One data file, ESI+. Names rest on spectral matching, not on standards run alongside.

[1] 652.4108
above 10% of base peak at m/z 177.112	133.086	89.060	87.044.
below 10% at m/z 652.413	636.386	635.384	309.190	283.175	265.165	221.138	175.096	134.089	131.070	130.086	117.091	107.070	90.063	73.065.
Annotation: Formula C28H58O15, ion [M+NH4]+. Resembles HO-PEG14-OH (OCCOCCOCCOCCOCCOCCOCCOCCOCCOCCOCCOCCOCCOCCO) but not peak for peak; possibly an isomer. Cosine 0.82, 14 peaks. Elutes at 3.4 min.
Peaks: 73.065 C4H9O+; 87.044 C4H7O2+; 89.060 C4H9O2+; 117.091 C6H13O2+; 131.070 C6H11O3+; 133.086 C6H13O3+; 175.096 C8H15O4+; 177.112 C8H17O4+; 221.138 C10H21O5+; 652.413 C28H62NO15+ precursor

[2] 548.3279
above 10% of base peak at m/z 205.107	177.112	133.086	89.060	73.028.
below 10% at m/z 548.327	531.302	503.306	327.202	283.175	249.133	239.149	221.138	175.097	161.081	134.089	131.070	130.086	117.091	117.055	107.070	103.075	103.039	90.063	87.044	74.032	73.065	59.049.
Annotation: Likely formula C23H46O13 ([M+NH4]+, ion C23H50NO13+). Elutes at 3.4 min.
Chance of each structure for C23H46O13 [M+NH4]+: O=COCCOCCOCCOCCOCCOCCOCCOCCOCCOCCOCCO (in silico): 0.20; not listed: 0.80
Peaks: 73.028 C3H5O2+; 87.044 C4H7O2+; 89.060 C4H9O2+; 133.086 C6H13O3+; 177.112 C8H17O4+; 205.107 C9H17O5+; 503.306 C22H47O12+ loss of CH3NO; 531.302 C23H47O13+ loss of NH3; 548.327 C23H50NO13+ precursor

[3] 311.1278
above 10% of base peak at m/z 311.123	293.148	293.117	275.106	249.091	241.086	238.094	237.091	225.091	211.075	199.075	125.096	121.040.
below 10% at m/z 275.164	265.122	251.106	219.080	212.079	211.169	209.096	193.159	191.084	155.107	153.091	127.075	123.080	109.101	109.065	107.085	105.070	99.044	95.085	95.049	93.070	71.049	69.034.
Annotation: Composition C19H19O4+; not identified further. Elutes at 3.4 min.
Peaks: 69.034 C4H5O+; 71.049 C4H7O+; 93.070 C7H9+; 95.049 C6H7O+; 95.085 C7H11+; 99.044 C5H7O2+; 105.070 C8H9+; 107.085 C8H11+; 109.065 C7H9O+; 109.101 C8H13+; 123.080 C8H11O+; 125.096 C8H13O+; 127.075 C7H11O2+; 153.091 C9H13O2+; 199.075 C13H11O2+; 209.096 C15H13O+; 211.075 C14H11O2+; 219.080 C16H11O+ loss of C3H8O3; 225.091 C15H13O2+ loss of C4H6O2; 237.091 C16H13O2+ loss of C3H6O2; 241.086 C15H13O3+ loss of C4H6O; 249.091 C17H13O2+ loss of C2H6O2; 251.106 C17H15O2+ loss of C2H4O2; 265.122 C18H17O2+ loss of CH2O2; 275.106 C19H15O2+ loss of 2 H2O; 293.117 C19H17O3+ loss of H2O

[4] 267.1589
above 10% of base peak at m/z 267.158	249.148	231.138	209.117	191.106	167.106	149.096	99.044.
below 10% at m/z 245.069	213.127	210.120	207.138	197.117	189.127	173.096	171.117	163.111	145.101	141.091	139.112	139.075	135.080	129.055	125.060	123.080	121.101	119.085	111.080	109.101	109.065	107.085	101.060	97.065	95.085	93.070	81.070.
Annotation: Composition C15H23O4+; not identified further. Elutes at 3.4 min.
Peaks: 93.070 C7H9+; 99.044 C5H7O2+; 101.060 C5H9O2+; 107.085 C8H11+; 111.080 C7H11O+; 121.101 C9H13+; 123.080 C8H11O+; 125.060 C7H9O2+; 139.112 C9H15O+; 149.096 C10H13O+; 163.111 C11H15O+; 167.106 C10H15O2+; 171.117 C13H15+ loss of C2H8O4; 189.127 C13H17O+ loss of C2H6O3; 191.106 C12H15O2+ loss of C3H8O2; 197.117 C11H17O3+ loss of C4H6O; 207.138 C13H19O2+ loss of C2H4O2; 209.117 C12H17O3+ loss of C3H6O; 231.138 C15H19O2+ loss of 2 H2O; 249.148 C15H21O3+ loss of H2O; 267.158 C15H23O4+ precursor

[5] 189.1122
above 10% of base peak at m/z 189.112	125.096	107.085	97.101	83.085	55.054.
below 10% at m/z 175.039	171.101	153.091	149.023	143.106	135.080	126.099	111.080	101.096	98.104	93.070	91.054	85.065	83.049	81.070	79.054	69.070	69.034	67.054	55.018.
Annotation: Putatively Azelaic acid (C9H16O4, [M+H]+): C(CCCCC(=O)O)CCC(=O)O A positional isomer or stereoisomer could give the same spectrum. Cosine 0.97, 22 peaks. Elutes at 3.4 min.
Peaks: 55.018 C3H3O+; 55.054 C4H7+; 67.054 C5H7+; 69.034 C4H5O+; 69.070 C5H9+; 79.054 C6H7+; 81.070 C6H9+; 83.049 C5H7O+; 83.085 C6H11+; 85.065 C5H9O+; 91.054 C7H7+ loss of C2H10O4; 93.070 C7H9+ loss of C2H8O4; 97.101 C7H13+ loss of C2H4O4; 101.096 C6H13O+ loss of C3H4O3; 107.085 C8H11+ loss of CH6O4; 111.080 C7H11O+ loss of C2H6O3; 125.096 C8H13O+ loss of CH2O2 + H2O; 135.080 C9H11O+ loss of 3 H2O; 143.106 C8H15O2+ loss of CH2O2; 153.091 C9H13O2+ loss of 2 H2O; 171.101 C9H15O3+ loss of H2O; 189.112 C9H17O4+ precursor

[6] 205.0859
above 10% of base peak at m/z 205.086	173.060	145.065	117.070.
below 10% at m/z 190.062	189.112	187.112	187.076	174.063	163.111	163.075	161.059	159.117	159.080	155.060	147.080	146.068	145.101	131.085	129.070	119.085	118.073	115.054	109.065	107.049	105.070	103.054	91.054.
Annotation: Composition C12H13O3+; not identified further. Elutes at 3.5 min.
Peaks: 109.065 C7H9O+ loss of C5H4O2; 115.054 C9H7+ loss of C3H6O3; 117.070 C9H9+ loss of C3H4O3; 145.065 C10H9O+ loss of C2H4O2; 161.059 C10H9O2+ loss of C2H4O; 173.060 C11H9O2+ loss of CH4O; 205.086 C12H13O3+ precursor

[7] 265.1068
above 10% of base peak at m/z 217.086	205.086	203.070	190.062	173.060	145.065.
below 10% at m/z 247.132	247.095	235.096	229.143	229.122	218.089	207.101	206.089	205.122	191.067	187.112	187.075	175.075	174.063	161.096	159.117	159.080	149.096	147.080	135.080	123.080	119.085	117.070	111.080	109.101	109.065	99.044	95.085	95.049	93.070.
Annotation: Composition C14H17O5+; not identified further. Elutes at 3.5 min.
Peaks: 99.044 C5H7O2+; 117.070 C9H9+; 145.065 C10H9O+; 173.060 C11H9O2+ loss of C3H8O3; 190.062 C11H10O3+•; 203.070 C12H11O3+ loss of C2H6O2; 205.086 C12H13O3+ loss of C2H4O2; 207.101 C12H15O3+ loss of C2H2O2; 217.086 C13H13O3+ loss of CH4O2; 235.096 C13H15O4+ loss of CH2O

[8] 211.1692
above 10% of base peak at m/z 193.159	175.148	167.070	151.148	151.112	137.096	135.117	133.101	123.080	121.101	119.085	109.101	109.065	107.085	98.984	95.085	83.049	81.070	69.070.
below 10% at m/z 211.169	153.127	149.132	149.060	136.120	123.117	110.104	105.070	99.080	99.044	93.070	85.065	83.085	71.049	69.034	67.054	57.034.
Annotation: Likely formula C13H22O2 ([M+H]+, ion C13H23O2+). Elutes at 3.5 min.
Peaks: 57.034 C3H5O+; 67.054 C5H7+; 69.034 C4H5O+; 69.070 C5H9+; 71.049 C4H7O+; 81.070 C6H9+; 83.049 C5H7O+; 83.085 C6H11+; 85.065 C5H9O+; 93.070 C7H9+; 95.085 C7H11+; 99.044 C5H7O2+; 99.080 C6H11O+; 105.070 C8H9+; 107.085 C8H11+; 109.065 C7H9O+; 109.101 C8H13+; 121.101 C9H13+ loss of C4H10O2; 123.080 C8H11O+ loss of C5H12O; 123.117 C9H15+ loss of C4H8O2; 133.101 C10H13+ loss of C3H10O2; 135.117 C10H15+ loss of C3H8O2; 137.096 C9H13O+ loss of C4H10O; 149.132 C11H17+ loss of C2H6O2; 151.112 C10H15O+ loss of C3H8O; 151.148 C11H19+ loss of C2H4O2; 153.127 C10H17O+ loss of C3H6O; 175.148 C13H19+ loss of 2 H2O; 193.159 C13H21O+ loss of H2O; 211.169 C13H23O2+ precursor

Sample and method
Mass spectrometer: Q Exactive
Preparation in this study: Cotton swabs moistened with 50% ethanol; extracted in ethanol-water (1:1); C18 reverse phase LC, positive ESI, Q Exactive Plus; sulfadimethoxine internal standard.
Method: C18 positive ESI Q Exactive Plus
Run type: pooled QC
Data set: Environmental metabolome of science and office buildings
Tags: built environment
Accession: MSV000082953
